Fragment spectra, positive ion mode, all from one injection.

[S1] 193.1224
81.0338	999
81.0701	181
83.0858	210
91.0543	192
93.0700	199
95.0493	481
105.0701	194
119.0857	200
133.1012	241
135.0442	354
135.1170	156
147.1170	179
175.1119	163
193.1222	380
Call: Ion formula C12H17O2+; adduct and structure open. Retention 3.2 min.
Peaks: 193.1222 C12H17O2+ precursor; 175.1119 C12H15O+ (loss of H2O); 147.1170 C11H15+ (loss of CH2O2); 135.1170 C10H15+ (loss of C2H2O2); 135.0442 C8H7O2+ (loss of C4H10); 133.1012 C10H13+ (loss of C2H4O2); 119.0857 C9H11+ (loss of C3H6O2); 105.0701 C8H9+ (loss of C4H8O2); 95.0493 C6H7O+ (loss of C6H10O); 93.0700 C7H9+ (loss of C5H8O2); 91.0543 C7H7+ (loss of C5H10O2); 83.0858 C6H11+ (loss of C6H6O2); 81.0701 C6H9+ (loss of C6H8O2); 81.0338 C5H5O+ (loss of C7H12O)

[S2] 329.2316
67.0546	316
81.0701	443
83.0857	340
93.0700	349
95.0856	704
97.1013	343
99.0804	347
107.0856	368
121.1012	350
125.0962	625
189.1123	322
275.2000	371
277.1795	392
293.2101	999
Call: Ion formula C18H33O5+; adduct and structure open. Retention 3.2 min.
Peaks: 293.2101 C18H29O3+ (loss of 2 H2O); 277.1795 C17H25O3+ (loss of CH8O2); 275.2000 C18H27O2+ (loss of 3 H2O); 189.1123 C9H17O4+ (loss of C9H16O); 125.0962 C8H13O+; 121.1012 C9H13+; 107.0856 C8H11+; 99.0804 C6H11O+; 97.1013 C7H13+; 95.0856 C7H11+; 93.0700 C7H9+; 83.0857 C6H11+; 81.0701 C6H9+; 67.0546 C5H7+

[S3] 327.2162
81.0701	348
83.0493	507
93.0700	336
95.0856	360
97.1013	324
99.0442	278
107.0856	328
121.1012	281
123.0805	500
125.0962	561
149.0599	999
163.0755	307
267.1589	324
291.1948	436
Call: Ion formula C18H31O5+; adduct and structure open. Retention 3.0 min.
Peaks: 291.1948 C18H27O3+ (loss of 2 H2O); 267.1589 C15H23O4+ (loss of C3H8O); 163.0755 C10H11O2+ (loss of C8H20O3); 149.0599 C9H9O2+ (loss of C9H22O3); 125.0962 C8H13O+; 123.0805 C8H11O+; 121.1012 C9H13+; 107.0856 C8H11+; 99.0442 C5H7O2+; 97.1013 C7H13+; 95.0856 C7H11+; 93.0700 C7H9+; 83.0493 C5H7O+; 81.0701 C6H9+

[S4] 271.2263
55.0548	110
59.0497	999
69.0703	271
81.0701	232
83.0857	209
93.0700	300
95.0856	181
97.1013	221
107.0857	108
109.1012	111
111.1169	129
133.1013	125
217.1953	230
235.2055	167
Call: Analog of FA 18:2;O; mass difference -26.0157, -C2H2. That gives C16H30O3 ([M+H]+). Treat the relationship as a lead only. Retention 3.2 min.
Peaks: 235.2055 C16H27O+ (loss of 2 H2O); 217.1953 C16H25+ (loss of 3 H2O); 133.1013 C10H13+ (loss of C6H18O3); 111.1169 C8H15+ (loss of C8H16O3); 109.1012 C8H13+ (loss of C8H18O3); 107.0857 C8H11+ (loss of C8H20O3); 97.1013 C7H13+ (loss of C9H18O3); 95.0856 C7H11+ (loss of C9H20O3); 93.0700 C7H9+ (loss of C9H22O3); 83.0857 C6H11+ (loss of C10H20O3); 81.0701 C6H9+ (loss of C10H22O3); 69.0703 C5H9+; 59.0497 C3H7O+; 55.0548 C4H7+

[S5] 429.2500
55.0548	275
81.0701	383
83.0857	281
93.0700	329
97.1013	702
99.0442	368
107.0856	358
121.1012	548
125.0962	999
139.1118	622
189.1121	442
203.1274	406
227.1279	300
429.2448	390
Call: Ion formula C22H37O8+; adduct and structure open. Retention 3.3 min.
Peaks: 429.2448 C22H37O8+ precursor; 227.1279 C12H19O4+; 203.1274 C10H19O4+; 189.1121 C9H17O4+; 139.1118 C9H15O+; 125.0962 C8H13O+; 121.1012 C9H13+; 107.0856 C8H11+; 99.0442 C5H7O2+; 97.1013 C7H13+; 93.0700 C7H9+; 83.0857 C6H11+; 81.0701 C6H9+; 55.0548 C4H7+

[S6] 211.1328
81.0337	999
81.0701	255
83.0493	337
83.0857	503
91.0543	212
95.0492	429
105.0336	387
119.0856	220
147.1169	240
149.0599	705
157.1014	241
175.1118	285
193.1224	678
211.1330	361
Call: Ion formula C12H19O3+; adduct and structure open. Retention 3.1 min.
Peaks: 211.1330 C12H19O3+ precursor; 193.1224 C12H17O2+ (loss of H2O); 175.1118 C12H15O+ (loss of 2 H2O); 157.1014 C12H13+ (loss of 3 H2O); 149.0599 C9H9O2+ (loss of C3H10O); 147.1169 C11H15+ (loss of CH2O2 + H2O); 119.0856 C9H11+ (loss of C3H8O3); 105.0336 C7H5O+ (loss of C5H14O2); 95.0492 C6H7O+ (loss of C6H12O2); 91.0543 C7H7+ (loss of C5H12O3); 83.0857 C6H11+ (loss of C6H8O3); 83.0493 C5H7O+ (loss of C7H12O2); 81.0701 C6H9+ (loss of C6H10O3); 81.0337 C5H5O+ (loss of C7H14O2)

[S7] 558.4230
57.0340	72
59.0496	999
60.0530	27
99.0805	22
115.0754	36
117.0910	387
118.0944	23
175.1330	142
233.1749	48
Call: PPG (9), CC(O)COC(C)COC(C)COC(C)COC(C)COC(C)COC(C)COC(C)COC(C)CO; C27H56O10, [M+NH4]+. No standard was run. Class: Organooxygen compounds. Retention 3.3 min.
Peaks: 233.1749 C12H25O4+; 175.1330 C9H19O3+; 117.0910 C6H13O2+; 59.0496 C3H7O+; 57.0340 C3H5O+
Structure candidates for C27H56O10 [M+NH4]+, most likely first: PPG (9), CC(O)COC(C)COC(C)COC(C)COC(C)COC(C)COC(C)COC(C)COC(C)CO 97%; none of these 3%

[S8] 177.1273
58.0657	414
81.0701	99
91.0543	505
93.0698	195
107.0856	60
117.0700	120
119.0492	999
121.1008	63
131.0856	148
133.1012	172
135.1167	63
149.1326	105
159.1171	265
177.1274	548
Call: Ion formula C12H17O+; adduct and structure open. Retention 3.0 min.
Peaks: 177.1274 C12H17O+ precursor; 159.1171 C12H15+ (loss of H2O); 149.1326 C11H17+ (loss of CO); 135.1167 C10H15+ (loss of C2H2O); 133.1012 C10H13+ (loss of C2H4O); 131.0856 C10H11+ (loss of C2H6O); 121.1008 C9H13+ (loss of C3H4O); 119.0492 C8H7O+ (loss of C4H10); 117.0700 C9H9+ (loss of C3H8O); 107.0856 C8H11+ (loss of C4H6O); 93.0698 C7H9+ (loss of C5H8O); 91.0543 C7H7+ (loss of C5H10O); 81.0701 C6H9+ (loss of C6H8O)

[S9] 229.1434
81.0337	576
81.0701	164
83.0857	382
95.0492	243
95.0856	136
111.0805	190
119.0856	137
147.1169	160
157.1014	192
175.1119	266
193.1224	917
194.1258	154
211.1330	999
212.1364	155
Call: Ion formula C12H21O4+; adduct and structure open. Retention 3.2 min.
Peaks: 211.1330 C12H19O3+ (loss of H2O); 193.1224 C12H17O2+ (loss of 2 H2O); 175.1119 C12H15O+ (loss of 3 H2O); 157.1014 C12H13+ (loss of H8O4); 147.1169 C11H15+ (loss of CH6O4); 119.0856 C9H11+ (loss of C3H10O4); 111.0805 C7H11O+ (loss of C5H10O3); 95.0856 C7H11+ (loss of C5H10O4); 95.0492 C6H7O+ (loss of C6H14O3); 83.0857 C6H11+ (loss of C6H10O4); 81.0701 C6H9+ (loss of C6H12O4); 81.0337 C5H5O+ (loss of C7H16O3)

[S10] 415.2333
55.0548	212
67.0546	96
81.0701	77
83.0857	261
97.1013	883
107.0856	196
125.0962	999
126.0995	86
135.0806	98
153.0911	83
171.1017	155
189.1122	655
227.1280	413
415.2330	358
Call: Ion formula C21H35O8+; adduct and structure open. Retention 3.1 min.
Peaks: 415.2330 C21H35O8+ precursor; 227.1280 C12H19O4+ (loss of C9H16O4); 189.1122 C9H17O4+; 171.1017 C9H15O3+; 153.0911 C9H13O2+; 135.0806 C9H11O+; 125.0962 C8H13O+; 107.0856 C8H11+; 97.1013 C7H13+; 83.0857 C6H11+; 81.0701 C6H9+; 67.0546 C5H7+; 55.0548 C4H7+

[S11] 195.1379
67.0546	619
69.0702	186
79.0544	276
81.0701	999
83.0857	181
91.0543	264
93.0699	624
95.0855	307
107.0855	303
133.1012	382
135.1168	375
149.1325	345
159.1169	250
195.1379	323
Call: Ion formula C12H19O2+; adduct and structure open. Retention 3.0 min.
Peaks: 195.1379 C12H19O2+ precursor; 159.1169 C12H15+ (loss of 2 H2O); 149.1325 C11H17+ (loss of CH2O2); 135.1168 C10H15+ (loss of C2H4O2); 133.1012 C10H13+ (loss of C2H6O2); 107.0855 C8H11+ (loss of C4H8O2); 95.0855 C7H11+ (loss of C5H8O2); 93.0699 C7H9+ (loss of C5H10O2); 91.0543 C7H7+ (loss of C5H12O2); 83.0857 C6H11+ (loss of C6H8O2); 81.0701 C6H9+ (loss of C6H10O2); 79.0544 C6H7+ (loss of C6H12O2); 69.0702 C5H9+ (loss of C7H10O2); 67.0546 C5H7+ (loss of C7H12O2)

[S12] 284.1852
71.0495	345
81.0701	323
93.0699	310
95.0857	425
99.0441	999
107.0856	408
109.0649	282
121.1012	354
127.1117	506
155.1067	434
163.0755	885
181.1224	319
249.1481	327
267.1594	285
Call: Ion formula C15H26NO4+; adduct and structure open. Retention 2.9 min.
Peaks: 267.1594 C15H23O4+ (loss of NH3); 249.1481 C15H21O3+ (loss of H2O + NH3); 181.1224 C11H17O2+ (loss of C4H9NO2); 155.1067 C9H15O2+ (loss of C6H11NO2); 127.1117 C8H15O+ (loss of C7H11NO3); 121.1012 C9H13+ (loss of C6H13NO4); 109.0649 C7H9O+ (loss of C8H17NO3); 107.0856 C8H11+ (loss of C7H15NO4); 99.0441 C5H7O2+ (loss of C10H19NO2); 95.0857 C7H11+ (loss of C8H15NO4); 93.0699 C7H9+ (loss of C8H17NO4); 81.0701 C6H9+; 71.0495 C4H7O+

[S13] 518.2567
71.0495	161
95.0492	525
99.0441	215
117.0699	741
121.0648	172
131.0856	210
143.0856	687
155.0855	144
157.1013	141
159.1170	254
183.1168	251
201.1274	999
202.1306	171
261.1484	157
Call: Ion C24H40NO11+, likely [M+NH4]+ of C24H36O11; structure open. Retention 3.2 min.
Peaks: 261.1484 C16H21O3+; 201.1274 C14H17O+; 183.1168 C14H15+; 159.1170 C12H15+; 157.1013 C12H13+; 155.0855 C12H11+; 143.0856 C11H11+; 131.0856 C10H11+; 121.0648 C8H9O+; 117.0699 C9H9+; 99.0441 C5H7O2+; 95.0492 C6H7O+; 71.0495 C4H7O+

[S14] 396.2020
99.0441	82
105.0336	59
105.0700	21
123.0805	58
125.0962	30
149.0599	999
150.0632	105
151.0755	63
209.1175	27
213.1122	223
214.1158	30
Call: Ion C20H30NO7+, likely [M+NH4]+ of C20H26O7; structure open. Class: Benzene and substituted derivatives. Retention 3.3 min.
Peaks: 213.1122 C11H17O4+ (loss of C9H13NO3); 151.0755 C9H11O2+; 149.0599 C9H9O2+; 123.0805 C8H11O+; 105.0336 C7H5O+; 99.0441 C5H7O2+

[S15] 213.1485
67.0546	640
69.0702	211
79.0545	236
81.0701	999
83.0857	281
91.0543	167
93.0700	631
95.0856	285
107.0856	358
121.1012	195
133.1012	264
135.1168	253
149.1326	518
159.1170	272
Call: Ion formula C12H21O3+; adduct and structure open. Retention 3.0 min.
Peaks: 159.1170 C12H15+ (loss of 3 H2O); 149.1326 C11H17+ (loss of CH2O2 + H2O); 135.1168 C10H15+ (loss of C2H6O3); 133.1012 C10H13+ (loss of C2H8O3); 121.1012 C9H13+ (loss of C3H8O3); 107.0856 C8H11+ (loss of C4H10O3); 95.0856 C7H11+ (loss of C5H10O3); 93.0700 C7H9+ (loss of C5H12O3); 91.0543 C7H7+ (loss of C5H14O3); 83.0857 C6H11+ (loss of C6H10O3); 81.0701 C6H9+ (loss of C6H12O3); 79.0545 C6H7+ (loss of C6H14O3); 69.0702 C5H9+ (loss of C7H12O3); 67.0546 C5H7+ (loss of C7H14O3)

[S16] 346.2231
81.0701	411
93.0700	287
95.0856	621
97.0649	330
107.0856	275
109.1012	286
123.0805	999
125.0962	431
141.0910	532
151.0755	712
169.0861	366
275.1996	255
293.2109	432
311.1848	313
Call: Ion C17H32NO6+, likely [M+NH4]+ of C17H28O6; structure open. Retention 3.1 min.
Peaks: 311.1848 C17H27O5+ (loss of H2O + NH3); 169.0861 C9H13O3+ (loss of C8H19NO3); 151.0755 C9H11O2+ (loss of C8H21NO4); 141.0910 C8H13O2+; 125.0962 C8H13O+; 123.0805 C8H11O+; 109.1012 C8H13+; 107.0856 C8H11+; 97.0649 C6H9O+; 95.0856 C7H11+; 93.0700 C7H9+; 81.0701 C6H9+

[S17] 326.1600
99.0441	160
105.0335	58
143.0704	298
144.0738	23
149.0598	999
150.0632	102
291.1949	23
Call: Ion C16H24NO6+, likely [M+NH4]+ of C16H20O6; structure open. Retention 3.1 min.
Peaks: 149.0598 C9H9O2+ (loss of C7H15NO4); 143.0704 C7H11O3+ (loss of C9H13NO3); 105.0335 C7H5O+; 99.0441 C5H7O2+
Structure candidates for C16H20O6 [M+NH4]+, most likely first: CC(=O)CCC(=O)OCCOCCOC(=O)c1ccccc1 (in silico) 20%; none of these 80%

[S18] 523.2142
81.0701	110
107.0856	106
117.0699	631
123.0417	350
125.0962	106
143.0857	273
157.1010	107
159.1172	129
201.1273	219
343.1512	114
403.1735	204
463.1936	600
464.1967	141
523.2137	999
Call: Ion C24H36NaO11+, likely [M+Na]+ of C24H36O11; structure open. Retention 3.2 min.
Peaks: 523.2137 C24H36NaO11+ precursor; 463.1936 C22H32NaO9+ (loss of C2H4O2); 343.1512 C18H24NaO5+ (loss of C6H12O6); 201.1273 C14H17O+; 159.1172 C12H15+; 157.1010 C12H13+; 143.0857 C11H11+; 125.0962 C8H13O+; 123.0417 C5H8NaO2+; 117.0699 C9H9+; 107.0856 C8H11+; 81.0701 C6H9+

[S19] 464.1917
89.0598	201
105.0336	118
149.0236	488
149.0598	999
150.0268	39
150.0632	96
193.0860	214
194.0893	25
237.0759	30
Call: Ion C23H30NO9+, likely [M+NH4]+ of C23H26O9; structure open. Class: Benzene and substituted derivatives. Retention 3.3 min.
Peaks: 193.0860 C11H13O3+; 149.0598 C9H9O2+; 149.0236 C8H5O3+; 105.0336 C7H5O+; 89.0598 C4H9O2+
Structure candidates for C23H26O9 [M+NH4]+, most likely first: O=C(OCCOCCOC(=O)c1ccccc1C(=O)OCCOCCO)c1ccccc1 (in silico) 23%; none of these 77%

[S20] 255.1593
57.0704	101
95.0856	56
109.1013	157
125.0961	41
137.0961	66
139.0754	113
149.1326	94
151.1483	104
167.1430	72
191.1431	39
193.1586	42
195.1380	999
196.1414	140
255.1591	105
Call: Ion formula C14H23O4+; adduct and structure open. Retention 3.3 min.
Peaks: 255.1591 C14H23O4+ precursor; 195.1380 C12H19O2+ (loss of C2H4O2); 193.1586 C13H21O+ (loss of CH2O3); 167.1430 C11H19O+ (loss of C3H4O3); 151.1483 C11H19+ (loss of C3H4O4); 149.1326 C11H17+ (loss of C3H6O4); 139.0754 C8H11O2+ (loss of C6H12O2); 137.0961 C9H13O+ (loss of C5H10O3); 125.0961 C8H13O+ (loss of C6H10O3); 109.1013 C8H13+ (loss of C6H10O4); 95.0856 C7H11+ (loss of C7H12O4); 57.0704 C4H9+ (loss of C10H14O4)

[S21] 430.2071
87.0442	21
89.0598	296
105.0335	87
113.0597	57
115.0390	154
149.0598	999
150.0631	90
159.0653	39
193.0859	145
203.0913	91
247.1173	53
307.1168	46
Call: Ion C20H32NO9+, likely [M+NH4]+ of C20H28O9; structure open. Retention 3.1 min.
Peaks: 247.1173 C11H19O6+ (loss of C9H13NO3); 203.0913 C9H15O5+; 193.0859 C11H13O3+; 149.0598 C9H9O2+; 115.0390 C5H7O3+; 113.0597 C6H9O2+; 105.0335 C7H5O+; 89.0598 C4H9O2+
Structure candidates for C20H28O9 [M+NH4]+, most likely first: O=C(CCCC(=O)OCCOCCOC(=O)c1ccccc1)OCCOCCO (in silico) 12%; none of these 88%

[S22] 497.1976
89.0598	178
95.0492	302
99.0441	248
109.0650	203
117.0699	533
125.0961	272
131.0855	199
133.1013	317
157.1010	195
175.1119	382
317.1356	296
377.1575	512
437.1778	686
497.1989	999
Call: Ion C22H34NaO11+, likely [M+Na]+ of C22H34O11; structure open. Retention 3.1 min.
Peaks: 497.1989 C22H34NaO11+ precursor; 437.1778 C20H30NaO9+ (loss of C2H4O2); 317.1356 C16H22NaO5+ (loss of C6H12O6); 175.1119 C12H15O+; 157.1010 C12H13+; 133.1013 C10H13+; 131.0855 C10H11+; 125.0961 C8H13O+; 117.0699 C9H9+; 109.0650 C7H9O+; 99.0441 C5H7O2+; 95.0492 C6H7O+; 89.0598 C4H9O2+

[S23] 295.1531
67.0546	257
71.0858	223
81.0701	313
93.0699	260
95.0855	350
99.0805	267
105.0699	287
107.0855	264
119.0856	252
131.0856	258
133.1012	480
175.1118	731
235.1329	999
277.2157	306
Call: Ion C16H23O5+, likely [M+H]+ of C16H22O5; structure open. Retention 3.1 min.
Peaks: 235.1329 C14H19O3+ (loss of C2H4O2); 175.1118 C12H15O+ (loss of C4H8O4); 133.1012 C10H13+ (loss of C6H10O5); 131.0856 C10H11+ (loss of C6H12O5); 119.0856 C9H11+ (loss of C7H12O5); 107.0855 C8H11+ (loss of C8H12O5); 105.0699 C8H9+ (loss of C8H14O5); 99.0805 C6H11O+ (loss of C10H12O4); 95.0855 C7H11+; 93.0699 C7H9+; 81.0701 C6H9+; 71.0858 C5H11+; 67.0546 C5H7+

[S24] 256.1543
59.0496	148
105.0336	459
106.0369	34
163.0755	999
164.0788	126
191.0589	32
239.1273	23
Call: Ion C13H22NO4+, likely [M+NH4]+ of C13H18O4; structure open. Retention 3.0 min.
Peaks: 163.0755 C10H11O2+ (loss of C3H11NO2); 105.0336 C7H5O+ (loss of C6H17NO3); 59.0496 C3H7O+ (loss of C10H15NO3)
Structure candidates for C13H18O4 [M+NH4]+, most likely first: 1-(2-hydroxypropoxy)propan-2-yl benzoate, CC(O)COCC(C)OC(=O)c1ccccc1 13%; 1-(1-hydroxypropan-2-yloxy)propan-2-yl benzoate, CC(CO)OCC(C)OC(=O)c1ccccc1 10%; 2-(2-hydroxypropoxy)propyl benzoate, CC(O)COC(C)COC(=O)c1ccccc1 4%; 2-(1-hydroxypropan-2-yloxy)propyl benzoate, CC(CO)OC(C)COC(=O)c1ccccc1 3%; none of these 70%

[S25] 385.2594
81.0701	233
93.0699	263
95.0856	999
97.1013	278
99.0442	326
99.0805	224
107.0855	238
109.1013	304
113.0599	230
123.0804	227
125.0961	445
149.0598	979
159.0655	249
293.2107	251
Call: Tentative composition C21H37O6+. Retention 3.0 min.
Peaks: 293.2107 C18H29O3+ (loss of C3H8O3); 159.0655 C7H11O4+; 149.0598 C9H9O2+; 125.0961 C8H13O+; 123.0804 C8H11O+; 113.0599 C6H9O2+; 109.1013 C8H13+; 107.0855 C8H11+; 99.0805 C6H11O+; 99.0442 C5H7O2+; 97.1013 C7H13+; 95.0856 C7H11+; 93.0699 C7H9+; 81.0701 C6H9+

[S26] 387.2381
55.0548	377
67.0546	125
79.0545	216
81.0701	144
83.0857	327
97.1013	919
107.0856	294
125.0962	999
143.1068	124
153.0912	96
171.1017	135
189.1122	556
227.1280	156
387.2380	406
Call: Ion formula C20H35O7+; adduct and structure open. Retention 3.0 min.
Peaks: 387.2380 C20H35O7+ precursor; 227.1280 C12H19O4+ (loss of C8H16O3); 189.1122 C9H17O4+ (loss of C11H18O3); 171.1017 C9H15O3+; 153.0912 C9H13O2+; 143.1068 C8H15O2+; 125.0962 C8H13O+; 107.0856 C8H11+; 97.1013 C7H13+; 83.0857 C6H11+; 81.0701 C6H9+; 79.0545 C6H7+; 67.0546 C5H7+; 55.0548 C4H7+

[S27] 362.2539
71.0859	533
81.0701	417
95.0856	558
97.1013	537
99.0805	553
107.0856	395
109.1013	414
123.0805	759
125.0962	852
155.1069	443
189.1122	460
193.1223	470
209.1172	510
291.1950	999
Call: Ion C18H36NO6+, likely [M+NH4]+ of C18H32O6; structure open. Retention 3.1 min.
Peaks: 291.1950 C18H27O3+ (loss of H9NO3); 193.1223 C12H17O2+ (loss of C6H19NO4); 189.1122 C9H17O4+ (loss of C9H19NO2); 155.1069 C9H15O2+; 125.0962 C8H13O+; 123.0805 C8H11O+; 109.1013 C8H13+; 107.0856 C8H11+; 99.0805 C6H11O+; 97.1013 C7H13+; 95.0856 C7H11+; 81.0701 C6H9+; 71.0859 C5H11+

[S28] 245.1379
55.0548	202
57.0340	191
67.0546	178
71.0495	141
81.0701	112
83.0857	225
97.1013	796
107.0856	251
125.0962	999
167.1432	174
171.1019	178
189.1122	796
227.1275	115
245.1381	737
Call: Ion formula C12H21O5+; adduct and structure open. Retention 3.1 min.
Peaks: 245.1381 C12H21O5+ precursor; 227.1275 C12H19O4+ (loss of H2O); 189.1122 C9H17O4+ (loss of C3H4O); 171.1019 C9H15O3+ (loss of C3H6O2); 167.1432 C11H19O+ (loss of CH2O4); 125.0962 C8H13O+ (loss of C4H8O4); 107.0856 C8H11+ (loss of C4H10O5); 97.1013 C7H13+ (loss of C5H8O5); 83.0857 C6H11+ (loss of C6H10O5); 81.0701 C6H9+ (loss of C6H12O5); 71.0495 C4H7O+ (loss of C8H14O4); 67.0546 C5H7+ (loss of C7H14O5); 57.0340 C3H5O+ (loss of C9H16O4); 55.0548 C4H7+ (loss of C8H14O5)

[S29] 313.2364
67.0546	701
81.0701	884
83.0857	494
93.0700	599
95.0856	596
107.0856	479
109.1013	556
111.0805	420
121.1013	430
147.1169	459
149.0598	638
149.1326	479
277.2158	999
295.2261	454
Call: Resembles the [M+H-H2O]+ spectrum of FA 18:2;O3 (m/z 311.2217); the precursor differs by +H2. Ion formula C18H33O4+. Reads as two more hydrogens (a reduced form). The scaffold is a hypothesis. Retention 3.0 min.
Peaks: 295.2261 C18H31O3+ (loss of H2O); 277.2158 C18H29O2+ (loss of 2 H2O); 149.1326 C11H17+ (loss of C7H16O4); 147.1169 C11H15+ (loss of C7H18O4); 121.1013 C9H13+ (loss of C9H20O4); 111.0805 C7H11O+; 109.1013 C8H13+; 107.0856 C8H11+; 95.0856 C7H11+; 93.0700 C7H9+; 83.0857 C6H11+; 81.0701 C6H9+; 67.0546 C5H7+

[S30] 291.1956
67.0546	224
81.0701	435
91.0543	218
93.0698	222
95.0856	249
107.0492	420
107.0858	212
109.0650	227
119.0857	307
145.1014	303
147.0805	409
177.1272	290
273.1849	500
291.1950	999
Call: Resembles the [M+H-H2O]+ spectrum of FA 18:3;O2 (m/z 293.2111); the precursor differs by -H2. That gives C18H27O3+. The formula is firmer than the structure. Retention 3.3 min.
Peaks: 291.1950 C18H27O3+ precursor; 273.1849 C18H25O2+ (loss of H2O); 177.1272 C12H17O+ (loss of C6H10O2); 147.0805 C10H11O+ (loss of C8H16O2); 145.1014 C11H13+ (loss of C7H14O3); 119.0857 C9H11+ (loss of C9H16O3); 109.0650 C7H9O+ (loss of C11H18O2); 107.0858 C8H11+ (loss of C10H16O3); 107.0492 C7H7O+ (loss of C11H20O2); 95.0856 C7H11+ (loss of C11H16O3); 93.0698 C7H9+ (loss of C11H18O3); 91.0543 C7H7+; 81.0701 C6H9+; 67.0546 C5H7+

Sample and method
Organism or sample type: Homo sapiens
Instrument: Q Exactive
Study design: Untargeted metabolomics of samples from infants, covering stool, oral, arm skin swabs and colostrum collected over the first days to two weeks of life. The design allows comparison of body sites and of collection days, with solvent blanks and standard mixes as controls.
Time: day 6
Material: arm skin swab
Method: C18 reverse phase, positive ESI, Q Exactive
Extract: ethanol-water (9:1)
